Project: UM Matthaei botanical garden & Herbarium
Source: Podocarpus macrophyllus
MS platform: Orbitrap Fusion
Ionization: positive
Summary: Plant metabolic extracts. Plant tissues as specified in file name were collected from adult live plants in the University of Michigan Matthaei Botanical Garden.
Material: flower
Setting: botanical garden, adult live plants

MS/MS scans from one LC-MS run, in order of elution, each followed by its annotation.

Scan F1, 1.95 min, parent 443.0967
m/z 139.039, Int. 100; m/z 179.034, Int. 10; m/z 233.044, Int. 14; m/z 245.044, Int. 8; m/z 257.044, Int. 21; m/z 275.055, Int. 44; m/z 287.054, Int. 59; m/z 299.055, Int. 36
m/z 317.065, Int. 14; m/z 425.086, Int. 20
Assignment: The ion is C22H19O10+. Likely class: Flavonoids.
Annotated peaks: 139.039 C7H7O3+ | 179.034 C9H7O4+ | 233.044 C12H9O5+ | 245.044 C13H9O5+ (C9H10O5 lost) | 257.044 C14H9O5+ (C8H10O5 lost) | 275.055 C14H11O6+ (C8H8O4 lost) | 287.054 C15H11O6+ (C7H8O4 lost) | 299.055 C16H11O6+ (C6H8O4 lost) | 317.065 C16H13O7+ (C6H6O3 lost) | 425.086 C22H17O9+ (H2O lost)

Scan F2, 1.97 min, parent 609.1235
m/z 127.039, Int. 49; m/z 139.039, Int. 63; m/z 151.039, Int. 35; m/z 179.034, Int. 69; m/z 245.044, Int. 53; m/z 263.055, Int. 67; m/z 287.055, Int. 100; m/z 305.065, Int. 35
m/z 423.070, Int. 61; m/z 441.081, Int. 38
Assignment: The ion is C30H25O14+.
Annotated peaks: 127.039 C6H7O3+ | 139.039 C7H7O3+ | 151.039 C8H7O3+ | 179.034 C9H7O4+ | 245.044 C13H9O5+ | 263.055 C13H11O6+ | 287.055 C15H11O6+ | 305.065 C15H13O7+ | 423.070 C22H15O9+ (C8H10O5 lost) | 441.081 C22H17O10+ (C8H8O4 lost)

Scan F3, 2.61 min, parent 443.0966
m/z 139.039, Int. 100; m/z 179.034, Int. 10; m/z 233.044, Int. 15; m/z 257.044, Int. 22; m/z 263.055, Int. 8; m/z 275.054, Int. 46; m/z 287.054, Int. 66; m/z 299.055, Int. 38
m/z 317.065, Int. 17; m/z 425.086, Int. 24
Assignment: The ion is C22H19O10+.
Annotated peaks: 139.039 C7H7O3+ | 179.034 C9H7O4+ | 233.044 C12H9O5+ | 257.044 C14H9O5+ (C8H10O5 lost) | 263.055 C13H11O6+ (C9H8O4 lost) | 275.054 C14H11O6+ (C8H8O4 lost) | 287.054 C15H11O6+ (C7H8O4 lost) | 299.055 C16H11O6+ (C6H8O4 lost) | 317.065 C16H13O7+ (C6H6O3 lost) | 425.086 C22H17O9+ (H2O lost)

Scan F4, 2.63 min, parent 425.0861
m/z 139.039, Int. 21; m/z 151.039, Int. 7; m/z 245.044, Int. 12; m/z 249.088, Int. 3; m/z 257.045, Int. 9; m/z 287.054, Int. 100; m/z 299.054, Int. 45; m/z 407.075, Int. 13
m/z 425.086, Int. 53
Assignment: The ion is C22H17O9+. Co-elutes with F3, which gives this ion as a fragment: possibly formed in the source.
Annotated peaks: 139.039 C7H7O3+ | 151.039 C8H7O3+ | 245.044 C13H9O5+ (C9H8O4 lost) | 257.045 C14H9O5+ (C8H8O4 lost) | 287.054 C15H11O6+ (C7H6O3 lost) | 299.054 C16H11O6+ (C6H6O3 lost) | 407.075 C22H15O8+ (H2O lost) | 425.086 precursor

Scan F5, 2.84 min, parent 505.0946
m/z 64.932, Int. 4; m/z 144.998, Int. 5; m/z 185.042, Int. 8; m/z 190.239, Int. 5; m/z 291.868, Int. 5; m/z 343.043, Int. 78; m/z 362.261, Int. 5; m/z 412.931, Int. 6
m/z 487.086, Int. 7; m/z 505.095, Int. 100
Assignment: The ion is C21H22NaO13+.
Candidates for C21H22O13 [M+Na]+, with the chance of each: O=C1c2c(O)cc(O)cc2OC(c2cc(O)c(OC3OC(CO)C(O)C(O)C3O)c(O)c2)C1O 0.04 | COc1cc(O)c(C(=O)O)c(-c2c(C)cc(C(=O)OC3OC(CO)C(O)C(O)C3O)oc2=O)c1 (in silico) 0.03 | COc1cc(O)c(C(=O)O)c(-c2cc(=O)oc(C(=O)OC3OC(CO)C(O)C(O)C3O)c2C)c1 (in silico) 0.03 | not listed 0.90
Annotated peaks: 144.998 CH5O8+ | 185.042 C6H10NaO5+ | 343.043 C15H12NaO8+ (C6H10O5 lost) | 505.095 precursor

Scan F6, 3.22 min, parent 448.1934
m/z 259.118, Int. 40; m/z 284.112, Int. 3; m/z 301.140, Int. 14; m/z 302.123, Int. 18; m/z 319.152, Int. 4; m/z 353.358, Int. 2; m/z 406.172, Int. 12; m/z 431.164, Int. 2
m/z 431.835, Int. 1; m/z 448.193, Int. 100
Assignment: Likely formula C19H25N7O6 ([M+H]+, ion C19H26N7O6+).
Candidates for C19H25N7O6 [M+H]+, with the chance of each: NC1=NC2NCC(CNc3ccc(C(=O)NC(CCC(=O)O)C(=O)O)cc3)NC2C(=O)N1 0.57 | not listed 0.43
Annotated peaks: 284.112 C13H18NO6+ (C6H8N6 lost) | 319.152 C16H21N3O4+• | 406.172 C18H24N5O6+ (CH2N2 lost) | 448.193 precursor

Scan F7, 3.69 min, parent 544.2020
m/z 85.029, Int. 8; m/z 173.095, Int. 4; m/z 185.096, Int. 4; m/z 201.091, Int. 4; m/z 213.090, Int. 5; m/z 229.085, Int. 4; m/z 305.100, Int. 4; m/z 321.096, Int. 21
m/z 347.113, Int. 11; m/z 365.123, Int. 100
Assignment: Likely formula C24H30O13 ([M+NH4]+, ion C24H34NO13+).
Annotated peaks: 85.029 C4H5O2+ | 185.096 C13H13O+ | 201.091 C13H13O2+ | 213.090 C14H13O2+ | 229.085 C14H13O3+ | 321.096 C16H17O7+ | 347.113 C18H19O7+ (C6H15NO6 lost) | 365.123 C18H21O8+ (C6H13NO5 lost)

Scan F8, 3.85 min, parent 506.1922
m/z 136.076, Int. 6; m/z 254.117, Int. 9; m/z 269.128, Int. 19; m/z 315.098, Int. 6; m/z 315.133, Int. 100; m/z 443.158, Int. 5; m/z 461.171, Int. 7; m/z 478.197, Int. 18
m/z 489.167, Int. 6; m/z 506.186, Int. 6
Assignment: Likely formula C27H27N3O7 ([M+H]+, ion C27H28N3O7+). Likely class: Carboxylic acids and derivatives.
Candidates for C27H27N3O7 [M+H]+, with the chance of each: NC1Cc2ccc(O)c(c2)Oc2ccc(cc2)CC(C(=O)O)NC(=O)C(Cc2ccc(O)cc2)NC1=O (in silico) 0.12 | NC1Cc2ccc(cc2)Oc2cc(ccc2O)CC(C(=O)O)NC(=O)C(Cc2ccc(O)cc2)NC1=O (in silico) 0.04 | not listed 0.84
Annotated peaks: 136.076 C8H10NO+ | 254.117 C16H16NO2+ | 269.128 C16H17N2O2+ | 315.098 C16H15N2O5+ (C11H13NO2 lost) | 315.133 C17H19N2O4+ (C10H9NO3 lost) | 461.171 C26H25N2O6+ (CH3NO lost) | 478.197 C26H28N3O6+ (CO lost)

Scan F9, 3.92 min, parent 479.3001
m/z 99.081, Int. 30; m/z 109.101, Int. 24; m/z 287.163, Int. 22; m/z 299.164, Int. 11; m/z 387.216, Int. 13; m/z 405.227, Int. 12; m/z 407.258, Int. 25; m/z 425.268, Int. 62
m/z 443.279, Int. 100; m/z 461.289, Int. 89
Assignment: The ion is C27H43O7+.
Annotated peaks: 99.081 C6H11O+ | 109.101 C8H13+ | 287.163 C18H23O3+ (C9H20O4 lost) | 405.227 C23H33O6+ (C4H10O lost) | 407.258 C27H35O3+ (H8O4 lost) | 425.268 C27H37O4+ (3 H2O lost) | 443.279 C27H39O5+ (2 H2O lost) | 461.289 C27H41O6+ (H2O lost)

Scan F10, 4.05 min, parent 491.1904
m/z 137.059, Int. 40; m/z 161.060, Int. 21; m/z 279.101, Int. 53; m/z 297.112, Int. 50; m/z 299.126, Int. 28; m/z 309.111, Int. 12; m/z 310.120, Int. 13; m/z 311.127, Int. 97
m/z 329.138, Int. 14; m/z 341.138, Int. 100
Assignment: The ion is C25H31O10+.
Annotated peaks: 137.059 C8H9O2+ | 161.060 C10H9O2+ | 279.101 C18H15O3+ | 297.112 C18H17O4+ (C7H14O6 lost) | 309.111 C19H17O4+ (C6H14O6 lost) | 310.120 C19H18O4+• | 311.127 C19H19O4+ (C6H12O6 lost) | 329.138 C19H21O5+ (C6H10O5 lost) | 341.138 C20H21O5+ (C5H10O5 lost)

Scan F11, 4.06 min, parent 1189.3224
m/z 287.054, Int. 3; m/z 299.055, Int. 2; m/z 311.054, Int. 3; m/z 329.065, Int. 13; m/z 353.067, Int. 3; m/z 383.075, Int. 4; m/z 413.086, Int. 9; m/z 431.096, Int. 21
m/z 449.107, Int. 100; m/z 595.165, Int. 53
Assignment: The ion is C54H61O30+.
Annotated peaks: 329.065 C17H13O7+ | 383.075 C20H15O8+ | 413.086 C21H17O9+ | 449.107 C21H21O11+

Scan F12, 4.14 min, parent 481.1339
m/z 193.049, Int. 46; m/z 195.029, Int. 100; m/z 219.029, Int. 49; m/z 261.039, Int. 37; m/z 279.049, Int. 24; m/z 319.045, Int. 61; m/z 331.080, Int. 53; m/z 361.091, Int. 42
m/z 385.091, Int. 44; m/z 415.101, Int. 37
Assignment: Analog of Hemiphloin (O=C1CC(c2ccc(O)cc2)Oc2cc(O)c(C3OC(CO)C(O)C(O)C3O)c(O)c21); mass difference +46.0055, +CH2O2. Likely C22H24O12, observed as [M+H]+. The formula is firmer than the structure.
Annotated peaks: 193.049 C10H9O4+ | 195.029 C9H7O5+ | 219.029 C11H7O5+ | 261.039 C13H9O6+ | 279.049 C13H11O7+ | 331.080 C17H15O7+ (C5H10O5 lost) | 361.091 C18H17O8+ (C4H8O4 lost) | 385.091 C20H17O8+ (C2H8O4 lost) | 415.101 C21H19O9+ (CH6O3 lost)

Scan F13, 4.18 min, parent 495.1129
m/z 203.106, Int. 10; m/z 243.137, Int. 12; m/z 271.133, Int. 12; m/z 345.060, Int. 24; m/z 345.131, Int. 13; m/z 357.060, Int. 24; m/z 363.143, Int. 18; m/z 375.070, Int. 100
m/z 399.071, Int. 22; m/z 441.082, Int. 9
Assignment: Likely formula C22H22O13 ([M+H]+, ion C22H23O13+).
Annotated peaks: 203.106 C13H15O2+ | 243.137 C16H19O2+ | 271.133 C17H19O3+ | 345.060 C17H13O8+ (C5H10O5 lost) | 357.060 C18H13O8+ (C4H10O5 lost) | 363.143 C19H23O7+ (C3O6 lost) | 375.070 C18H15O9+ (C4H8O4 lost) | 399.071 C20H15O9+ (C2H8O4 lost) | 441.082 C22H17O10+ (3 H2O lost)

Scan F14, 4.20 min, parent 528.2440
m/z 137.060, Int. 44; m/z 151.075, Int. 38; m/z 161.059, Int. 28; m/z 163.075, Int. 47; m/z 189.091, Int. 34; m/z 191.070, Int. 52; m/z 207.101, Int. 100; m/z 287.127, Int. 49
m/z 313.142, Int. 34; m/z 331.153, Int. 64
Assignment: Likely formula C25H34O11 ([M+NH4]+, ion C25H38NO11+).
Annotated peaks: 137.060 C8H9O2+ | 151.075 C9H11O2+ | 161.059 C10H9O2+ | 163.075 C10H11O2+ | 189.091 C12H13O2+ | 191.070 C11H11O3+ | 207.101 C12H15O3+ | 287.127 C17H19O4+ | 331.153 C19H23O5+ (C6H15NO6 lost)

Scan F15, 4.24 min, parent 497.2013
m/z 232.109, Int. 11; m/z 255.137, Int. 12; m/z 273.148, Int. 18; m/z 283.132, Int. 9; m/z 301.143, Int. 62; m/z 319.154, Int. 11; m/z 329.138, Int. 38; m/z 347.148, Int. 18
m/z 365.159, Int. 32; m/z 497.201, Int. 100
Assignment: The ion is C24H33O11+.
Annotated peaks: 232.109 C14H16O3+• | 255.137 C17H19O2+ | 273.148 C17H21O3+ | 283.132 C18H19O3+ | 301.143 C18H21O4+ (C6H12O7 lost) | 319.154 C18H23O5+ (C6H10O6 lost) | 329.138 C19H21O5+ (C5H12O6 lost) | 347.148 C19H23O6+ (C5H10O5 lost) | 365.159 C19H25O7+ (C5H8O4 lost) | 497.201 precursor

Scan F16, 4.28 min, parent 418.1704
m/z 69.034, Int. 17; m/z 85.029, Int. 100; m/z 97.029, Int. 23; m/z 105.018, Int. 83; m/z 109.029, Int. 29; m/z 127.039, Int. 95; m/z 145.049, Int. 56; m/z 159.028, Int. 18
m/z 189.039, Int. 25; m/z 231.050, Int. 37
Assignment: Likely formula C18H24O10 ([M+NH4]+, ion C18H28NO10+).
Annotated peaks: 69.034 C4H5O+ | 85.029 C4H5O2+ | 97.029 C5H5O2+ | 105.018 C3H5O4+ | 109.029 C6H5O2+ | 127.039 C6H7O3+ | 145.049 C6H9O4+ | 159.028 C6H7O5+ | 189.039 C7H9O6+ | 231.050 C9H11O7+ (C9H17NO3 lost)

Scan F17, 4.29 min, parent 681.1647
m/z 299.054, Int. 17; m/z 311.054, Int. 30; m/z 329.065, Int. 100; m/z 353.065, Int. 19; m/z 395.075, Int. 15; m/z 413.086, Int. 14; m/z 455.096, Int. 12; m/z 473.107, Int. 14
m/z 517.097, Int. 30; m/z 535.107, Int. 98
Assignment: Likely formula C30H32O18 ([M+H]+, ion C30H33O18+). Likely class: Flavonoids.
Candidates for C30H32O18 [M+H]+, with the chance of each: CC1OC(OC2C(c3c(O)cc(O)c4c(=O)cc(-c5ccc(O)c(O)c5)oc34)OC(COC(=O)CC(=O)O)C(O)C2O)C(O)C(O)C1O (in silico) 0.14 | not listed 0.86
Annotated peaks: 299.054 C16H11O6+ | 311.054 C17H11O6+ | 329.065 C17H13O7+ | 353.065 C19H13O7+ | 413.086 C21H17O9+ | 455.096 C23H19O10+ | 473.107 C23H21O11+ | 517.097 C24H21O13+ (C6H12O5 lost) | 535.107 C24H23O14+ (C6H10O4 lost)

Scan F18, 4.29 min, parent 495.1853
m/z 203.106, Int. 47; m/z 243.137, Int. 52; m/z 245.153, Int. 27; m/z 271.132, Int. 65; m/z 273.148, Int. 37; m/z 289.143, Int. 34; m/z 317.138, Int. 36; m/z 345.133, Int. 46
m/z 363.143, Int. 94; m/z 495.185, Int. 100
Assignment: Likely formula C24H30O11 ([M+H]+, ion C24H31O11+).
Candidates for C24H30O11 [M+H]+, with the chance of each: CC(C)c1oc(=O)cc2c1C(OC1OCC(O)C(O)C1O)C1OC(=O)C3(C)C(O)C4OC4C2(C)C13 0.35 | not listed 0.65
Annotated peaks: 203.106 C13H15O2+ | 243.137 C16H19O2+ | 245.153 C16H21O2+ | 271.132 C17H19O3+ | 273.148 C17H21O3+ | 289.143 C17H21O4+ | 317.138 C18H21O5+ (C6H10O6 lost) | 345.133 C19H21O6+ (C5H10O5 lost) | 363.143 C19H23O7+ (C5H8O4 lost) | 495.185 precursor

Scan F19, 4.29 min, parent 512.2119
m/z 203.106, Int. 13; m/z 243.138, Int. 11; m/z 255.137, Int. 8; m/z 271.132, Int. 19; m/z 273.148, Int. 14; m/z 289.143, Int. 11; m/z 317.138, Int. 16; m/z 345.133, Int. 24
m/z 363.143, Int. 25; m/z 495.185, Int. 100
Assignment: Likely formula C24H30O11 ([M+NH4]+, ion C24H34NO11+).
Candidates for C24H30O11 [M+NH4]+, with the chance of each: CC(C)c1oc(=O)cc2c1C(OC1OCC(O)C(O)C1O)C1OC(=O)C3(C)C(O)C4OC4C2(C)C13 0.32 | CC(C)c1oc(=O)cc2c1C(OC1OCC(O)(CO)C1O)C1OC(=O)C3(C)C(O)C4OC4C2(C)C13 (in silico) 0.04 | not listed 0.64
Annotated peaks: 203.106 C13H15O2+ | 243.138 C16H19O2+ | 255.137 C17H19O2+ | 271.132 C17H19O3+ | 273.148 C17H21O3+ | 289.143 C17H21O4+ | 317.138 C18H21O5+ (C6H13NO6 lost) | 345.133 C19H21O6+ (C5H13NO5 lost) | 363.143 C19H23O7+ (C5H11NO4 lost) | 495.185 C24H31O11+ (NH3 lost)

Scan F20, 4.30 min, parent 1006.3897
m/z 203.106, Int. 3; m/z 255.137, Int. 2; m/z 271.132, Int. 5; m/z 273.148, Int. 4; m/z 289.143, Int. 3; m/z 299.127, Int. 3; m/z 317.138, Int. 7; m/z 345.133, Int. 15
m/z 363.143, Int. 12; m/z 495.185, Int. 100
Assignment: Likely formula C24H30O11 ([2M+NH4]+, ion C48H64NO22+). Another ion of the same compound would help confirm this.
Annotated peaks: 271.132 C17H19O3+ | 273.148 C17H21O3+ | 317.138 C18H21O5+ | 345.133 C19H21O6+ | 363.143 C19H23O7+ | 495.185 C24H31O11+

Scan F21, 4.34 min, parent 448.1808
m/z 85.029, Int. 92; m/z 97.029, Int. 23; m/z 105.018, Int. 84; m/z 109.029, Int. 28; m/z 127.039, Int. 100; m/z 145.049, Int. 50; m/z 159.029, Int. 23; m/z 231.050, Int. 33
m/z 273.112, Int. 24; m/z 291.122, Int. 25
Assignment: Level 3: related to the [M+NH4]+ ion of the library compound, Cc1cc(OC2OC(COC(=O)CC(=O)O)C(O)C(O)C2O)c(C(C)C)cc1O, with +O (+15.9949 Da). So [M+NH4]+ of C19H26O11. The link is tentative.
Annotated peaks: 85.029 C4H5O2+ | 97.029 C5H5O2+ | 105.018 C3H5O4+ | 109.029 C6H5O2+ | 127.039 C6H7O3+ | 145.049 C6H9O4+ | 159.029 C6H7O5+ | 231.050 C9H11O7+

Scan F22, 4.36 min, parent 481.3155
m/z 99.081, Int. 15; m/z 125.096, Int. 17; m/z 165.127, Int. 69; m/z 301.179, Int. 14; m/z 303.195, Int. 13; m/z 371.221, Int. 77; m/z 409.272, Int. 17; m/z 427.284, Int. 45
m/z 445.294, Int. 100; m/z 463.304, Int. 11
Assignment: Level 2: Ecdysterone | C27H44O7 | [M+H]+ | CC(C)(O)CCC(O)C(C)(O)C1CCC2(O)C3=CC(=O)C4CC(O)C(O)CC4(C)C3CCC12C Ambiguous: CC(C)(O)CCC(O)C(C)(O)C1CCC2(O)C3=C(CCC12C)C1(C)CC(O)C(O)CC1C(=O)C3 fits too.
Annotated peaks: 99.081 C6H11O+ | 125.096 C8H13O+ | 165.127 C11H17O+ | 303.195 C19H27O3+ (C8H18O4 lost) | 427.284 C27H39O4+ (3 H2O lost) | 445.294 C27H41O5+ (2 H2O lost) | 463.304 C27H43O6+ (H2O lost)

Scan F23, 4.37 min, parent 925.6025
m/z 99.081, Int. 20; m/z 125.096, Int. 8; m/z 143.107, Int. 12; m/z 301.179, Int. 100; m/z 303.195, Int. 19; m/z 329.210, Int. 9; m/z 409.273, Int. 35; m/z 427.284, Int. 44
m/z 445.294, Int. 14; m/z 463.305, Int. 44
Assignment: The ion is C54H85O12+. Likely class: Steroids and steroid derivatives.
Candidates for C27H42O6 [2M+H]+, with the chance of each: CC(C)(O)CCC(O)C(C)(O)C1CCC2C3=CC(=O)C4CC(O)C(O)CC4(C)C3=CCC21C 0.19 | shidasterone, CC1(C)CCC(C(C)(O)C2CCC3(O)C4=CC(=O)C5CC(O)C(O)CC5(C)C4CCC23C)O1 0.09 | CC(C)(O)CCC(O)C(C)(O)C1CCC2(O)C3=CC(=O)C4CC=C(O)CC4(C)C3CCC12C 0.07 | not listed 0.65
Annotated peaks: 99.081 C6H11O+ | 125.096 C8H13O+ | 143.107 C8H15O2+ | 301.179 C19H25O3+ | 303.195 C19H27O3+ | 409.273 C27H37O3+ | 427.284 C27H39O4+ | 445.294 C27H41O5+ | 463.305 C27H43O6+

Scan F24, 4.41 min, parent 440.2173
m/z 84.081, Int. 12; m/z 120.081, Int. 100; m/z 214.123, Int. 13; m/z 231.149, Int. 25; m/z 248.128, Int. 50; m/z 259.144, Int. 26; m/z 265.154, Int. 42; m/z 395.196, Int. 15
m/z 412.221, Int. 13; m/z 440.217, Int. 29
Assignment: The ion is C24H30N3O5+.
Annotated peaks: 84.081 C5H10N+ | 120.081 C8H10N+ | 214.123 C14H16NO+ | 231.149 C14H19N2O+ | 248.128 C14H18NO3+ (C10H12N2O2 lost) | 259.144 C15H19N2O2+ (C9H11NO3 lost) | 265.154 C14H21N2O3+ (C10H9NO2 lost) | 395.196 C23H27N2O4+ (CH3NO lost) | 440.217 precursor

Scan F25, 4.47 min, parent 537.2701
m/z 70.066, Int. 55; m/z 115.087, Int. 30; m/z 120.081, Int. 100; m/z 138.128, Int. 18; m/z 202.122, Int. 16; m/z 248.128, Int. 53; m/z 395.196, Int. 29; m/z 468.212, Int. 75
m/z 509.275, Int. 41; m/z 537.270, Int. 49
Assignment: Likely formula C29H36N4O6 ([M+H]+, ion C29H37N4O6+).
Annotated peaks: 70.066 C4H8N+ | 115.087 C5H11N2O+ | 120.081 C8H10N+ | 138.128 C9H16N+ | 202.122 C13H16NO+ | 248.128 C14H18NO3+ | 395.196 C23H27N2O4+ (C6H10N2O2 lost) | 468.212 C25H30N3O6+ (C4H7N lost) | 509.275 C28H37N4O5+ (CO lost) | 537.270 precursor

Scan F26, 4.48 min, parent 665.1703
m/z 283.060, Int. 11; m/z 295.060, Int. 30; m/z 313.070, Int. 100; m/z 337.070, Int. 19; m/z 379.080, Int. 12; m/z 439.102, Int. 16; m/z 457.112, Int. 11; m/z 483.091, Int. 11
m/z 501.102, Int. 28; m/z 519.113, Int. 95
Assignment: Likely formula C30H32O17 ([M+H]+, ion C30H33O17+).
Candidates for C30H32O17 [M+H]+, with the chance of each: CC1OC(OC2C(c3c(O)cc(O)c4c(=O)cc(-c5ccc(O)cc5)oc34)OC(COC(=O)CC(=O)O)C(O)C2O)C(O)C(O)C1O (in silico) 0.19 | not listed 0.81
Annotated peaks: 283.060 C16H11O5+ | 295.060 C17H11O5+ | 313.070 C17H13O6+ | 337.070 C19H13O6+ | 379.080 C21H15O7+ | 439.102 C23H19O9+ | 457.112 C23H21O10+ | 483.091 C24H19O11+ (C6H14O6 lost) | 501.102 C24H21O12+ (C6H12O5 lost) | 519.113 C24H23O13+ (C6H10O4 lost)

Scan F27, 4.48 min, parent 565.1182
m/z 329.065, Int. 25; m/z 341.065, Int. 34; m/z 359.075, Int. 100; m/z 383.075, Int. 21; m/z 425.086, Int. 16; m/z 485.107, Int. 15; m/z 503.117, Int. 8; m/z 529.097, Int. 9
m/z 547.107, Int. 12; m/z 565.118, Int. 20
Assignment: Likely formula C25H24O15 ([M+H]+, ion C25H25O15+).
Annotated peaks: 329.065 C17H13O7+ | 341.065 C18H13O7+ | 359.075 C18H15O8+ | 383.075 C20H15O8+ (C5H10O7 lost) | 425.086 C22H17O9+ (C3H8O6 lost) | 485.107 C24H21O11+ (CH4O4 lost) | 503.117 C24H23O12+ (CH2O3 lost) | 529.097 C25H21O13+ (2 H2O lost) | 547.107 C25H23O14+ (H2O lost) | 565.118 precursor

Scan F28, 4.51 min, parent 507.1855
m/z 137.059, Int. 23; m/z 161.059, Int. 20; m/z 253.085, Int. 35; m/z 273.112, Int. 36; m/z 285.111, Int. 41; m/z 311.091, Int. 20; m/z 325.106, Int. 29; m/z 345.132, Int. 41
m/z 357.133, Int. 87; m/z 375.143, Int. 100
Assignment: The ion is C25H31O11+.
Annotated peaks: 137.059 C8H9O2+ | 161.059 C10H9O2+ | 253.085 C16H13O3+ | 273.112 C16H17O4+ | 285.111 C17H17O4+ | 311.091 C18H15O5+ (C7H16O6 lost) | 325.106 C19H17O5+ (C6H14O6 lost) | 345.132 C19H21O6+ (C6H10O5 lost) | 357.133 C20H21O6+ (C5H10O5 lost) | 375.143 C20H23O7+ (C5H8O4 lost)

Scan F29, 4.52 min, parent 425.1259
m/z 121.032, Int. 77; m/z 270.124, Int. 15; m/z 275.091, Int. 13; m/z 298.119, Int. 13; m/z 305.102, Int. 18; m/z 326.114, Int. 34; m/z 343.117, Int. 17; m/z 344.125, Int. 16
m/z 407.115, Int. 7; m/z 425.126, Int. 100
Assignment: The ion is C20H25O8S+.
Annotated peaks: 121.032 C4H9O2S+ | 270.124 C17H18O3+• | 275.091 C15H15O5+ (C5H10O3S lost) | 298.119 C18H18O4+• | 305.102 C16H17O6+ (C4H8O2S lost) | 326.114 C19H18O5+• | 343.117 C19H19O6+ (CH6O2S lost) | 344.125 C19H20O6+• | 407.115 C20H23O7S+ (H2O lost) | 425.126 precursor

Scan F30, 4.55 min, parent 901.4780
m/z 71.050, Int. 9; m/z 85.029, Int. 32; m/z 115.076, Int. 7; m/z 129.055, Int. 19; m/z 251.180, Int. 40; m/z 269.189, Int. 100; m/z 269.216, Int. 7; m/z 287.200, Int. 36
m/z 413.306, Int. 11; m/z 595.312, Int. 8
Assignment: Likely formula C45H72O18 ([M+H]+, ion C45H73O18+).
Candidates for C45H72O18 [M+H]+, with the chance of each: CC(CCC1(O)OC2CC3C4=CC=C5CC(OC6OC(CO)C(O)C(O)C6OC6OC(C)C(O)C(O)C6O)CCC5(C)C4CCC3(C)C2C1C)COC1OC(CO)C(O)C(O)C1O 0.06 | CC1CCC2(OC1)OC1CC3C4CC=C5CC(OC6OC(CO)C(O)C(OC7OC(CO)C(O)C(O)C7O)C6OC6OC(C)C(O)C(O)C6O)CC(O)C5(C)C4CCC3(C)C1C2C 0.06 | not listed 0.88
Annotated peaks: 71.050 C4H7O+ | 85.029 C4H5O2+ | 115.076 C6H11O2+ | 129.055 C6H9O3+ | 251.180 C19H23+ | 269.189 C19H25O+ | 287.200 C19H27O2+ | 595.312 C31H47O11+
